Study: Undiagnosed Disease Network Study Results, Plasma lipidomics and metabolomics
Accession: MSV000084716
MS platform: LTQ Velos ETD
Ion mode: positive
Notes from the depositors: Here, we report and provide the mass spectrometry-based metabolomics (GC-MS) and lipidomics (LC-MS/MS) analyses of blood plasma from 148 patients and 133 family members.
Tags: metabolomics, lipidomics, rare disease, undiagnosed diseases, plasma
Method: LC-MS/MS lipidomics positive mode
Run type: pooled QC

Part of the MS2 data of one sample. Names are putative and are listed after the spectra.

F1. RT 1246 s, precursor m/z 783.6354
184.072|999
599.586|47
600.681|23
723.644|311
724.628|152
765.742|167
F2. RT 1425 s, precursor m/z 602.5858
236.237|45 C16H30N+
250.253|122 C17H32N+
262.253|999 C18H32N+
264.268|106 C18H34N+
280.263|194 C18H34NO+
340.357|21
584.577|22
F3. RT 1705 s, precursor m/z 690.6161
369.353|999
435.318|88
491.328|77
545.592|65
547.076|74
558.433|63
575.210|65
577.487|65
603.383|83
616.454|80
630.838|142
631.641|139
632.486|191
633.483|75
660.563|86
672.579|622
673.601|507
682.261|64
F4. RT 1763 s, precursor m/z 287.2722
95.085|64 C7H11+
109.101|56 C8H13+
121.101|53 C9H13+
123.117|31 C9H15+
133.101|49 C10H13+
135.117|117 C10H15+
147.117|76 C11H15+
149.132|40 C11H17+
161.132|99 C12H17+
175.148|167 C13H19+
177.164|30 C13H21+
189.164|58 C14H21+ (C7H14 lost)
191.179|46 C14H23+ (C7H12 lost)
203.179|50 C15H23+ (C6H12 lost)
205.195|32 C15H25+ (C6H10 lost)
217.195|27 C16H25+ (C5H10 lost)
231.210|45 C17H27+ (C4H8 lost)
287.273|999 C21H35+ precursor

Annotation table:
F1 (783.6354): [M+H]+ of SM 40:3;O2, C45H87N2O6P (rule-based lipid annotation).
F2 (602.5858): Composition C40H76NO2+; not identified further.
F3 (690.6161): [M+NH4]+ of CE 20:4, C47H76O2 (rule-based lipid annotation).
F4 (287.2722): Composition C21H35+; not identified further.
